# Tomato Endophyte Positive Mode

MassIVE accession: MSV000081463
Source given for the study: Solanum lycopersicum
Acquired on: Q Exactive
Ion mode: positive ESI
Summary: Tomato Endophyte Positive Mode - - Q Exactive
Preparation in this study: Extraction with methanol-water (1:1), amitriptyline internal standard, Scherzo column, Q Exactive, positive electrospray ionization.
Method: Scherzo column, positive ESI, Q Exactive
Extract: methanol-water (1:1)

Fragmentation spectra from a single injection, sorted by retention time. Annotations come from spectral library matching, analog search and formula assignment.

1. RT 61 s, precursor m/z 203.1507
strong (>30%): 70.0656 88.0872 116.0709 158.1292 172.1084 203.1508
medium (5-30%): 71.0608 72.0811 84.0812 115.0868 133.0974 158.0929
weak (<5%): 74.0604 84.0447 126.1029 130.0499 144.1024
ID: Symmetric dimethylarginine, C8H18N4O2, [M+H]+, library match (level 2). SMILES C(CNC(=NC)NC)CC(N)C(=O)O The isomer N,N-dimethylarginine (CN(C)C(N)=NCCCC(N)C(=O)O) fits about as well.
Peak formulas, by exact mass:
70.0656 = C4H8N+ (loss of C4H11N3O2)
71.0608 = C3H7N2+ (loss of C5H12N2O2)
72.0811 = C4H10N+ (loss of C4H9N3O2)
88.0872 = C3H10N3+ (loss of C5H9NO2)
115.0868 = C5H11N2O+ (loss of C3H8N2O)
116.0709 = C5H10NO2+ (loss of C3H9N3)
126.1029 = C6H12N3+ (loss of C2H7NO2)
133.0974 = C5H13N2O2+ (loss of C3H6N2)
158.1292 = C7H16N3O+ (loss of CH3NO)
172.1084 = C7H14N3O2+ (loss of CH5N)
203.1508 = C8H19N4O2+ (precursor)

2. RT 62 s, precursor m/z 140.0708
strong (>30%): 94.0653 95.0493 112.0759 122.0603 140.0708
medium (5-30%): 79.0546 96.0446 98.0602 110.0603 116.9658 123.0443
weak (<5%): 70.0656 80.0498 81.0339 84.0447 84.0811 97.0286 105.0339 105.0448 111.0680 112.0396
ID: Composition C7H10NO2+; not identified further.
Peak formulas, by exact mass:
79.0546 = C6H7+ (loss of CH3NO2)
80.0498 = C5H6N+ (loss of C2H4O2)
94.0653 = C6H8N+ (loss of CH2O2)
95.0493 = C6H7O+ (loss of CH3NO)
96.0446 = C5H6NO+ (loss of C2H4O)
98.0602 = C5H8NO+ (loss of C2H2O)
105.0339 = C7H5O+ (loss of H2O + NH3)
110.0603 = C6H8NO+ (loss of CH2O)
112.0759 = C6H10NO+ (loss of CO)
122.0603 = C7H8NO+ (loss of H2O)
123.0443 = C7H7O2+ (loss of NH3)
140.0708 = C7H10NO2+ (precursor)

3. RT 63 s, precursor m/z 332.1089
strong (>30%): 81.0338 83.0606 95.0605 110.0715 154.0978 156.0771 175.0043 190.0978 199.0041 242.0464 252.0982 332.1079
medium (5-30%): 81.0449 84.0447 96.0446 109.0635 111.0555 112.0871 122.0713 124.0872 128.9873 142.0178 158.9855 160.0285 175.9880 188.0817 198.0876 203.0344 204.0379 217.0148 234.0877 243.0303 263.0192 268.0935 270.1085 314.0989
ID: Tentative composition C12H18N3O8+.
Peak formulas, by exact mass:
81.0338 = C5H5O+
81.0449 = C4H5N2+
83.0606 = C4H7N2+
84.0447 = C4H6NO+
95.0605 = C5H7N2+
96.0446 = C5H6NO+
109.0635 = C5H7N3+•
110.0715 = C5H8N3+
111.0555 = C5H7N2O+
112.0871 = C5H10N3+
122.0713 = C6H8N3+
124.0872 = C6H10N3+
154.0978 = C7H12N3O+ (loss of C5H6O7)
156.0771 = C6H10N3O2+ (loss of C6H8O6)
188.0817 = C10H10N3O+ (loss of C2H8O7)
190.0978 = C10H12N3O+ (loss of C2H6O7)
198.0876 = C8H12N3O3+ (loss of C4H6O5)
203.0344 = C11H7O4+ (loss of CH11N3O4)
204.0379 = C6H8N2O6+•
234.0877 = C11H12N3O3+ (loss of CH6O5)
252.0982 = C11H14N3O4+ (loss of CH4O4)
268.0935 = C11H14N3O5+ (loss of CH2O2 + H2O)
270.1085 = C11H16N3O5+ (loss of CH2O3)
314.0989 = C12H16N3O7+ (loss of H2O)
332.1079 = C12H18N3O8+ (precursor)

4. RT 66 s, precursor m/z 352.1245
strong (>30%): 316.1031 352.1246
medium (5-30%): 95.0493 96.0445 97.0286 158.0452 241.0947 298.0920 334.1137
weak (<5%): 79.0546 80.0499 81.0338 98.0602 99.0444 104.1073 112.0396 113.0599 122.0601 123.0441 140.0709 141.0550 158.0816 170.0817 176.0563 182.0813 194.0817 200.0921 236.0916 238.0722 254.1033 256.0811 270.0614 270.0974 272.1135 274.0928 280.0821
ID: Composition C13H22NO10+; not identified further.
Peak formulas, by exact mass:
79.0546 = C6H7+
81.0338 = C5H5O+
95.0493 = C6H7O+
96.0445 = C5H6NO+
97.0286 = C5H5O2+
112.0396 = C5H6NO2+
122.0601 = C7H8NO+
123.0441 = C7H7O2+
140.0709 = C7H10NO2+
141.0550 = C7H9O3+
158.0452 = C6H8NO4+ (loss of C7H14O6)
158.0816 = C7H12NO3+ (loss of C6H10O7)
176.0563 = C6H10NO5+ (loss of C7H12O5)
200.0921 = C9H14NO4+ (loss of C4H8O6)
236.0916 = C12H14NO4+ (loss of CH8O6)
241.0947 = C11H15NO5+•
254.1033 = C12H16NO5+ (loss of CH6O5)
256.0811 = C11H14NO6+ (loss of C2H8O4)
270.0614 = C11H12NO7+ (loss of C2H10O3)
272.1135 = C12H18NO6+ (loss of CH4O4)
274.0928 = C11H16NO7+ (loss of C2H6O3)
280.0821 = C13H14NO6+ (loss of H8O4)
298.0920 = C13H16NO7+ (loss of 3 H2O)
316.1031 = C13H18NO8+ (loss of 2 H2O)
334.1137 = C13H20NO9+ (loss of H2O)
352.1246 = C13H22NO10+ (precursor)

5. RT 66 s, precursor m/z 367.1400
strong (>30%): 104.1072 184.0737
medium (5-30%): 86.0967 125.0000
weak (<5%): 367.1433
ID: Composition C10H29N2O8P2+; not identified further. This ion alone may not settle the call.
Peak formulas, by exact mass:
86.0967 = C5H12N+
104.1072 = C5H14NO+
125.0000 = C2H6O4P+
184.0737 = C5H15NO4P+ (loss of C5H14NO4P)
367.1433 = C10H29N2O8P2+ (precursor)

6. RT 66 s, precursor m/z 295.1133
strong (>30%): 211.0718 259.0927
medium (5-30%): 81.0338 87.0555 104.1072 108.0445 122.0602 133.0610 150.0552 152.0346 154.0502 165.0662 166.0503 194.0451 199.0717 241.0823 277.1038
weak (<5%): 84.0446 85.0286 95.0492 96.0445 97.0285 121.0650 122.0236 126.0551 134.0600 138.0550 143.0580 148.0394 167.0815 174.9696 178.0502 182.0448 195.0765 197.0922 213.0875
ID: C10H19N2O8+; most likely C10H18N2O8 as [M+H]+. No structure assigned.
Possible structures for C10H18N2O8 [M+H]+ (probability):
NC(=O)CC(NC(C=O)C(O)C(O)C(O)CO)C(=O)O (in silico) (0.13)
Fructose-asparagine, NC(=O)CC(NCC(=O)C(O)C(O)C(O)CO)C(=O)O (0.06)
NC(=O)CC(N)C(=O)OC(C=O)C(O)C(O)C(O)CO (0.05)
not listed (0.76)
Peak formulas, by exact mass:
81.0338 = C5H5O+
87.0555 = C3H7N2O+
96.0445 = C5H6NO+ (loss of C5H13NO7)
97.0285 = C5H5O2+ (loss of C5H14N2O6)
104.1072 = C5H14NO+ (loss of C5H5NO7)
108.0445 = C6H6NO+ (loss of C4H13NO7)
122.0602 = C7H8NO+ (loss of C3H11NO7)
133.0610 = C4H9N2O3+ (loss of C6H10O5)
150.0552 = C8H8NO2+ (loss of C2H11NO6)
152.0346 = C7H6NO3+ (loss of C3H13NO5)
154.0502 = C7H8NO3+ (loss of C3H11NO5)
165.0662 = C8H9N2O2+ (loss of C2H10O6)
166.0503 = C8H8NO3+ (loss of C2H11NO5)
194.0451 = C9H8NO4+ (loss of CH11NO4)
199.0717 = C8H11N2O4+ (loss of C2H8O4)
211.0718 = C9H11N2O4+ (loss of CH8O4)
213.0875 = C9H13N2O4+ (loss of CH6O4)
241.0823 = C10H13N2O5+ (loss of 3 H2O)
259.0927 = C10H15N2O6+ (loss of 2 H2O)
277.1038 = C10H17N2O7+ (loss of H2O)

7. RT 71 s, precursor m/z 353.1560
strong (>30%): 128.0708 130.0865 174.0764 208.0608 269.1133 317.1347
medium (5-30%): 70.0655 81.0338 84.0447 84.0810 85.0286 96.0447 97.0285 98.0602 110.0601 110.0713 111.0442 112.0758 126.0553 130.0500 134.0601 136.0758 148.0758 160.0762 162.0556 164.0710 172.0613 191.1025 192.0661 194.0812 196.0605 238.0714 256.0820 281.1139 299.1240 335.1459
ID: C13H25N2O9+; most likely C13H24N2O9 as [M+H]+. No structure assigned. Class: Carboxylic acids and derivatives.
Peak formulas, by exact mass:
70.0655 = C4H8N+
81.0338 = C5H5O+
84.0447 = C4H6NO+
84.0810 = C5H10N+
85.0286 = C4H5O2+
96.0447 = C5H6NO+
97.0285 = C5H5O2+
98.0602 = C5H8NO+
110.0601 = C6H8NO+
111.0442 = C6H7O2+
112.0758 = C6H10NO+
126.0553 = C6H8NO2+
128.0708 = C6H10NO2+
130.0500 = C5H8NO3+
130.0865 = C6H12NO2+
134.0601 = C8H8NO+
136.0758 = C8H10NO+
148.0758 = C9H10NO+
160.0762 = C10H10NO+ (loss of C3H15NO8)
162.0556 = C9H8NO2+ (loss of C4H17NO7)
164.0710 = C9H10NO2+ (loss of C4H15NO7)
172.0613 = C7H10NO4+ (loss of C6H15NO5)
174.0764 = C7H12NO4+ (loss of C6H13NO5)
191.1025 = C7H15N2O4+ (loss of C6H10O5)
192.0661 = C10H10NO3+ (loss of C3H15NO6)
194.0812 = C10H12NO3+ (loss of C3H13NO6)
208.0608 = C10H10NO4+ (loss of C3H15NO5)
238.0714 = C11H12NO5+ (loss of C2H13NO4)
256.0820 = C11H14NO6+ (loss of C2H11NO3)
269.1133 = C12H17N2O5+ (loss of CH8O4)
281.1139 = C13H17N2O5+ (loss of H8O4)
299.1240 = C13H19N2O6+ (loss of 3 H2O)
317.1347 = C13H21N2O7+ (loss of 2 H2O)
335.1459 = C13H23N2O8+ (loss of H2O)

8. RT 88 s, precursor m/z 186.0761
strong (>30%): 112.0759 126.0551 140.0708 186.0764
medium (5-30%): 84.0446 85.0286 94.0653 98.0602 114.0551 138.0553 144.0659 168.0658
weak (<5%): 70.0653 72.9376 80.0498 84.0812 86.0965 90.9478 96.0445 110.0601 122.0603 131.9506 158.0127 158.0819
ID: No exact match. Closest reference: Monomethyl glutaric acid, COC(=O)CCCC(=O)O ([M+H-H2O]+ 129.0546), shifted by +57.0215 (+C2H3NO). Ion formula C8H12NO4+. Treat the relationship as a lead only.
Peak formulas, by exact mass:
85.0286 = C4H5O2+ (loss of C4H7NO2)
110.0601 = C6H8NO+ (loss of C2H4O3)
112.0759 = C6H10NO+ (loss of C2H2O3)
114.0551 = C5H8NO2+ (loss of C3H4O2)
122.0603 = C7H8NO+ (loss of CH2O2 + H2O)
126.0551 = C6H8NO2+ (loss of C2H4O2)
138.0553 = C7H8NO2+ (loss of CH4O2)
140.0708 = C7H10NO2+ (loss of CH2O2)
168.0658 = C8H10NO3+ (loss of H2O)
186.0764 = C8H12NO4+ (precursor)

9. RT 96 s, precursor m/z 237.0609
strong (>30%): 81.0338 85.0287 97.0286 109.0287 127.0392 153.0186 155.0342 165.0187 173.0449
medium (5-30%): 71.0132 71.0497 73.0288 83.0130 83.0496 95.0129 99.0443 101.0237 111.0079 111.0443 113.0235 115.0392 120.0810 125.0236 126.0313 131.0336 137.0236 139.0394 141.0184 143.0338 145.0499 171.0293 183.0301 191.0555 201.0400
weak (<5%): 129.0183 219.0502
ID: Composition C8H13O8+; not identified further.
Peak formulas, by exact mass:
71.0132 = C3H3O2+ (loss of C5H10O6)
71.0497 = C4H7O+ (loss of C4H6O7)
73.0288 = C3H5O2+ (loss of C5H8O6)
81.0338 = C5H5O+ (loss of C3H8O7)
83.0130 = C4H3O2+ (loss of C4H10O6)
83.0496 = C5H7O+ (loss of C3H6O7)
85.0287 = C4H5O2+ (loss of C4H8O6)
95.0129 = C5H3O2+ (loss of C3H10O6)
97.0286 = C5H5O2+ (loss of C3H8O6)
99.0443 = C5H7O2+ (loss of C3H6O6)
101.0237 = C4H5O3+ (loss of C4H8O5)
109.0287 = C6H5O2+ (loss of C2H8O6)
111.0079 = C5H3O3+ (loss of C3H10O5)
111.0443 = C6H7O2+ (loss of C2H6O6)
113.0235 = C5H5O3+ (loss of C3H8O5)
115.0392 = C5H7O3+ (loss of C3H6O5)
125.0236 = C6H5O3+ (loss of C2H8O5)
126.0313 = C6H6O3+•
127.0392 = C6H7O3+ (loss of C2H6O5)
129.0183 = C5H5O4+ (loss of C3H8O4)
131.0336 = C5H7O4+ (loss of C3H6O4)
137.0236 = C7H5O3+ (loss of CH8O5)
139.0394 = C7H7O3+ (loss of CH6O5)
141.0184 = C6H5O4+ (loss of C2H8O4)
143.0338 = C6H7O4+ (loss of C2H6O4)
145.0499 = C6H9O4+ (loss of C2H4O4)
153.0186 = C7H5O4+ (loss of CH8O4)
155.0342 = C7H7O4+ (loss of CH6O4)
165.0187 = C8H5O4+ (loss of H8O4)
171.0293 = C7H7O5+ (loss of CH6O3)
173.0449 = C7H9O5+ (loss of CH2O2 + H2O)
191.0555 = C7H11O6+ (loss of CH2O2)
201.0400 = C8H9O6+ (loss of 2 H2O)
219.0502 = C8H11O7+ (loss of H2O)

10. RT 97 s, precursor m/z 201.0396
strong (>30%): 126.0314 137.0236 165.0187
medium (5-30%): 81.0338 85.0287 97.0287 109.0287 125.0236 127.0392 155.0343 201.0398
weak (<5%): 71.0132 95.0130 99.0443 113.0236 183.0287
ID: Composition C8H9O6+; not identified further. Class: Pyrans.
Peak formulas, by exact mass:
81.0338 = C5H5O+ (loss of C3H4O5)
85.0287 = C4H5O2+ (loss of C4H4O4)
97.0287 = C5H5O2+ (loss of C3H4O4)
109.0287 = C6H5O2+ (loss of C2H4O4)
125.0236 = C6H5O3+ (loss of C2H4O3)
126.0314 = C6H6O3+•
127.0392 = C6H7O3+ (loss of C2H2O3)
137.0236 = C7H5O3+ (loss of CH2O2 + H2O)
155.0343 = C7H7O4+ (loss of CH2O2)
165.0187 = C8H5O4+ (loss of 2 H2O)
201.0398 = C8H9O6+ (precursor)

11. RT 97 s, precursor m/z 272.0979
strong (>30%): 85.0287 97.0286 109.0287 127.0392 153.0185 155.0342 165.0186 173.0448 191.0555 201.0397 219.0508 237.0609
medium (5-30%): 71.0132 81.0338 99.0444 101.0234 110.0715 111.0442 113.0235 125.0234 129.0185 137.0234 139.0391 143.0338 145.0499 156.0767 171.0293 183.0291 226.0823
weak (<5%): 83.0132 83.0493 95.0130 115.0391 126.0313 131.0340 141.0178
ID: C8H18NO9+; most likely C8H14O9 as [M+NH4]+. No structure assigned.
Peak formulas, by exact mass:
71.0132 = C3H3O2+
81.0338 = C5H5O+ (loss of C3H13NO8)
83.0132 = C4H3O2+ (loss of C4H15NO7)
85.0287 = C4H5O2+ (loss of C4H13NO7)
95.0130 = C5H3O2+ (loss of C3H15NO7)
97.0286 = C5H5O2+ (loss of C3H13NO7)
99.0444 = C5H7O2+ (loss of C3H11NO7)
101.0234 = C4H5O3+ (loss of C4H13NO6)
109.0287 = C6H5O2+ (loss of C2H13NO7)
111.0442 = C6H7O2+ (loss of C2H11NO7)
113.0235 = C5H5O3+ (loss of C3H13NO6)
115.0391 = C5H7O3+ (loss of C3H11NO6)
125.0234 = C6H5O3+ (loss of C2H13NO6)
127.0392 = C6H7O3+ (loss of C2H11NO6)
129.0185 = C5H5O4+ (loss of C3H13NO5)
131.0340 = C5H7O4+ (loss of C3H11NO5)
137.0234 = C7H5O3+ (loss of CH13NO6)
139.0391 = C7H7O3+ (loss of CH11NO6)
143.0338 = C6H7O4+ (loss of C2H11NO5)
145.0499 = C6H9O4+ (loss of C2H9NO5)
153.0185 = C7H5O4+ (loss of CH13NO5)
155.0342 = C7H7O4+ (loss of CH11NO5)
171.0293 = C7H7O5+ (loss of CH11NO4)
173.0448 = C7H9O5+ (loss of CH9NO4)
183.0291 = C8H7O5+ (loss of H11NO4)
191.0555 = C7H11O6+ (loss of CH7NO3)
201.0397 = C8H9O6+ (loss of H9NO3)
219.0508 = C8H11O7+ (loss of 2 H2O + NH3)
237.0609 = C8H13O8+ (loss of H2O + NH3)

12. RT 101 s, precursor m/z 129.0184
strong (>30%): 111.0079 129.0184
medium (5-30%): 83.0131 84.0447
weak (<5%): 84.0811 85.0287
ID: Composition C5H5O4+; not identified further. Possibly formed in the source.
Peak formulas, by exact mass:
83.0131 = C4H3O2+ (loss of CH2O2)
111.0079 = C5H3O3+ (loss of H2O)
129.0184 = C5H5O4+ (precursor)

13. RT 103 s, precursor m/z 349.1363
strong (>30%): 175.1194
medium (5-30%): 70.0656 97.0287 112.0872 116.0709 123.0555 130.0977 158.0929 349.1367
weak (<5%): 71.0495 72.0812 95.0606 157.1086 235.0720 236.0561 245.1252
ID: C12H21N4O8+; most likely C12H20N4O8 as [M+H]+. No structure assigned.
Possible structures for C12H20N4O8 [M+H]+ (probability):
N=C(N)NCCCC(NC(=O)C(O)(CC(=O)O)CC(=O)O)C(=O)O (0.18)
NC(N)=NCCCC(N)C(=O)OC(=O)CC(O)(CC(=O)O)C(=O)O (0.04)
N2-(2-Carboxymethyl-2-hydroxysuccinoyl)arginine, COC(=O)C(O)(CC(=O)O)C(=O)NC(CCCNC(=N)N)C(=O)O (0.03)
not listed (0.75)
Peak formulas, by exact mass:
70.0656 = C4H8N+
95.0606 = C5H7N2+
97.0287 = C5H5O2+
112.0872 = C5H10N3+
116.0709 = C5H10NO2+
123.0555 = C6H7N2O+
130.0977 = C5H12N3O+
158.0929 = C6H12N3O2+ (loss of C6H9NO6)
175.1194 = C6H15N4O2+ (loss of C6H6O6)
349.1367 = C12H21N4O8+ (precursor)

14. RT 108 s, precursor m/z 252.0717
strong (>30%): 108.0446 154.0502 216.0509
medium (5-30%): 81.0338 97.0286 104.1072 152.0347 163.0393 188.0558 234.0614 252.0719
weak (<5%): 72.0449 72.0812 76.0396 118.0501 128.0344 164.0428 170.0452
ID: C8H14NO8+; most likely C8H13NO8 as [M+H]+. No structure assigned. Class: Carboxylic acids and derivatives.
Possible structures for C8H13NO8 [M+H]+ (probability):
2-[(3,4,5,6-tetrahydroxyoxane-2-carbonyl)amino]acetic acid, O=C(O)CNC(=O)C1OC(O)C(O)C(O)C1O (in silico) (0.12)
O=CC(O)C(O)C(O)C(O)C(=O)NCC(=O)O (in silico) (0.03)
not listed (0.85)
Peak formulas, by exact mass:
81.0338 = C5H5O+ (loss of C3H9NO7)
97.0286 = C5H5O2+ (loss of C3H9NO6)
108.0446 = C6H6NO+ (loss of C2H8O7)
152.0347 = C7H6NO3+ (loss of CH8O5)
154.0502 = C7H8NO3+ (loss of CH6O5)
188.0558 = C7H10NO5+ (loss of CH2O2 + H2O)
216.0509 = C8H10NO6+ (loss of 2 H2O)
234.0614 = C8H12NO7+ (loss of H2O)
252.0719 = C8H14NO8+ (precursor)

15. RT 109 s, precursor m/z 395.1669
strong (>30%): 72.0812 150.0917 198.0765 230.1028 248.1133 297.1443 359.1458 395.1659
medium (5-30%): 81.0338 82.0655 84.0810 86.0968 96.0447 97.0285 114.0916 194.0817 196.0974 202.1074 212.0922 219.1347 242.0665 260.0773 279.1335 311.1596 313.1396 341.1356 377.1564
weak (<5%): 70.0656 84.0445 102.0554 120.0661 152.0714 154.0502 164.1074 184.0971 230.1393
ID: C15H27N2O10+; most likely C15H26N2O10 as [M+H]+. No structure assigned. Class: Carboxylic acids and derivatives.
Peak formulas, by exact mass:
70.0656 = C4H8N+
72.0812 = C4H10N+
81.0338 = C5H5O+
82.0655 = C5H8N+
84.0445 = C4H6NO+
84.0810 = C5H10N+
86.0968 = C5H12N+
96.0447 = C5H6NO+
97.0285 = C5H5O2+
102.0554 = C4H8NO2+
114.0916 = C6H12NO+
120.0661 = C4H10NO3+
150.0917 = C9H12NO+
152.0714 = C8H10NO2+
154.0502 = C7H8NO3+
164.1074 = C10H14NO+
184.0971 = C9H14NO3+
194.0817 = C10H12NO3+
196.0974 = C10H14NO3+ (loss of C5H13NO7)
198.0765 = C9H12NO4+ (loss of C6H15NO6)
202.1074 = C9H16NO4+ (loss of C6H11NO6)
212.0922 = C10H14NO4+ (loss of C5H13NO6)
219.1347 = C9H19N2O4+ (loss of C6H8O6)
230.1028 = C10H16NO5+ (loss of C5H11NO5)
230.1393 = C11H20NO4+ (loss of C4H7NO6)
248.1133 = C10H18NO6+ (loss of C5H9NO4)
260.0773 = C10H14NO7+ (loss of C5H13NO3)
279.1335 = C14H19N2O4+ (loss of CH8O6)
297.1443 = C14H21N2O5+ (loss of CH6O5)
313.1396 = C14H21N2O6+ (loss of CH6O4)
341.1356 = C15H21N2O7+ (loss of 3 H2O)
359.1458 = C15H23N2O8+ (loss of 2 H2O)
377.1564 = C15H25N2O9+ (loss of H2O)
395.1659 = C15H27N2O10+ (precursor)

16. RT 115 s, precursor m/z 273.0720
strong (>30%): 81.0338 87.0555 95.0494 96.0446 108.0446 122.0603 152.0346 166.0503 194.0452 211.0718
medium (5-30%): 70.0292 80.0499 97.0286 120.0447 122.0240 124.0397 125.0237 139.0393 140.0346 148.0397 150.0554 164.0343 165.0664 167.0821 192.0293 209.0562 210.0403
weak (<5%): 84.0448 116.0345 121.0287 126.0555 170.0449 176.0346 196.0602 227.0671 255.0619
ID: C10H13N2O7+; most likely C10H12N2O7 as [M+H]+. No structure assigned.
Peak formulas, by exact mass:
70.0292 = C3H4NO+
80.0499 = C5H6N+ (loss of C5H7NO7)
81.0338 = C5H5O+ (loss of C5H8N2O6)
84.0448 = C4H6NO+ (loss of C6H7NO6)
87.0555 = C3H7N2O+ (loss of C7H6O6)
95.0494 = C6H7O+ (loss of C4H6N2O6)
96.0446 = C5H6NO+ (loss of C5H7NO6)
97.0286 = C5H5O2+ (loss of C5H8N2O5)
108.0446 = C6H6NO+ (loss of C4H7NO6)
120.0447 = C7H6NO+ (loss of C3H7NO6)
122.0240 = C6H4NO2+ (loss of C4H9NO5)
122.0603 = C7H8NO+ (loss of C3H5NO6)
124.0397 = C6H6NO2+ (loss of C4H7NO5)
125.0237 = C6H5O3+ (loss of C4H8N2O4)
139.0393 = C7H7O3+ (loss of C3H6N2O4)
140.0346 = C6H6NO3+ (loss of C4H7NO4)
148.0397 = C8H6NO2+ (loss of C2H7NO5)
150.0554 = C8H8NO2+ (loss of C2H5NO5)
152.0346 = C7H6NO3+ (loss of C3H7NO4)
164.0343 = C8H6NO3+ (loss of C2H7NO4)
165.0664 = C8H9N2O2+ (loss of C2H4O5)
166.0503 = C8H8NO3+ (loss of C2H5NO4)
167.0821 = C8H11N2O2+ (loss of C2H2O5)
170.0449 = C7H8NO4+ (loss of C3H5NO3)
192.0293 = C9H6NO4+ (loss of CH7NO3)
194.0452 = C9H8NO4+ (loss of CH5NO3)
196.0602 = C9H10NO4+ (loss of CH3NO3)
209.0562 = C9H9N2O4+ (loss of CH2O2 + H2O)
210.0403 = C9H8NO5+ (loss of CH5NO2)
211.0718 = C9H11N2O4+ (loss of CH2O3)

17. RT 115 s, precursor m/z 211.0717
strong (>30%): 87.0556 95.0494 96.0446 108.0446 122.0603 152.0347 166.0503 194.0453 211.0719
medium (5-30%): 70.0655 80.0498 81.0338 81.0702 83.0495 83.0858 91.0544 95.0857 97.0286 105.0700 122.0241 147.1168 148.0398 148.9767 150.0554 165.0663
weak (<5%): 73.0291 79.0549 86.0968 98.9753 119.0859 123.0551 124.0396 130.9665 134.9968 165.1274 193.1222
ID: Composition C9H11N2O4+; not identified further. Class: Carboxylic acids and derivatives. May be an in-source fragment of 16.
Peak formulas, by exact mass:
70.0655 = C4H8N+ (loss of C5H3NO4)
79.0549 = C6H7+ (loss of C3H4N2O4)
80.0498 = C5H6N+ (loss of C4H5NO4)
81.0338 = C5H5O+ (loss of C4H6N2O3)
81.0702 = C6H9+ (loss of C3H2N2O4)
83.0495 = C5H7O+ (loss of C4H4N2O3)
83.0858 = C6H11+ (loss of C3N2O4)
87.0556 = C3H7N2O+ (loss of C6H4O3)
91.0544 = C7H7+ (loss of C2H4N2O4)
95.0494 = C6H7O+ (loss of C3H4N2O3)
95.0857 = C7H11+ (loss of C2N2O4)
96.0446 = C5H6NO+ (loss of C4H5NO3)
97.0286 = C5H5O2+ (loss of C4H6N2O2)
105.0700 = C8H9+ (loss of CH2N2O4)
108.0446 = C6H6NO+ (loss of C3H5NO3)
122.0241 = C6H4NO2+ (loss of C3H7NO2)
122.0603 = C7H8NO+ (loss of C2H3NO3)
123.0551 = C6H7N2O+ (loss of C3H4O3)
124.0396 = C6H6NO2+ (loss of C3H5NO2)
148.0398 = C8H6NO2+ (loss of CH5NO2)
150.0554 = C8H8NO2+ (loss of CH3NO2)
152.0347 = C7H6NO3+ (loss of C2H5NO)
165.0663 = C8H9N2O2+ (loss of CH2O2)
166.0503 = C8H8NO3+ (loss of CH3NO)
194.0453 = C9H8NO4+ (loss of NH3)
211.0719 = C9H11N2O4+ (precursor)

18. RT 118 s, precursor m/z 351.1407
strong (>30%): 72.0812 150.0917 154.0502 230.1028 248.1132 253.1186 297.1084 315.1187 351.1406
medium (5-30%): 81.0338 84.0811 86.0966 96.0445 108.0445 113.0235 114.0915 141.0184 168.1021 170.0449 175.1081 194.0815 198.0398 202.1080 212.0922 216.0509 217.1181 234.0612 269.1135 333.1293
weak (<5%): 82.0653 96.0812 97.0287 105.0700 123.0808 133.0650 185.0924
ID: C13H23N2O9+; most likely C13H22N2O9 as [M+H]+. No structure assigned.
Possible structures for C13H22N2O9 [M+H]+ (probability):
CC(C)C(NC(=O)C1OC(O)C(O)C(O)C1O)C(=O)NCC(=O)O (in silico) (0.12)
not listed (0.88)
Peak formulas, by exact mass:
72.0812 = C4H10N+
81.0338 = C5H5O+
84.0811 = C5H10N+
86.0966 = C5H12N+
96.0445 = C5H6NO+
97.0287 = C5H5O2+
108.0445 = C6H6NO+
113.0235 = C5H5O3+
114.0915 = C6H12NO+
141.0184 = C6H5O4+
150.0917 = C9H12NO+
154.0502 = C7H8NO3+ (loss of C6H15NO6)
168.1021 = C9H14NO2+ (loss of C4H9NO7)
170.0449 = C7H8NO4+ (loss of C6H15NO5)
175.1081 = C7H15N2O3+ (loss of C6H8O6)
185.0924 = C8H13N2O3+ (loss of C5H10O6)
194.0815 = C10H12NO3+ (loss of C3H11NO6)
202.1080 = C9H16NO4+ (loss of C4H7NO5)
212.0922 = C10H14NO4+ (loss of C3H9NO5)
216.0509 = C8H10NO6+ (loss of C5H13NO3)
217.1181 = C9H17N2O4+ (loss of C4H6O5)
230.1028 = C10H16NO5+ (loss of C3H7NO4)
234.0612 = C8H12NO7+ (loss of C5H11NO2)
248.1132 = C10H18NO6+ (loss of C3H5NO3)
253.1186 = C12H17N2O4+ (loss of CH6O5)
269.1135 = C12H17N2O5+ (loss of CH6O4)
297.1084 = C13H17N2O6+ (loss of 3 H2O)
315.1187 = C13H19N2O7+ (loss of 2 H2O)
333.1293 = C13H21N2O8+ (loss of H2O)
351.1406 = C13H23N2O9+ (precursor)
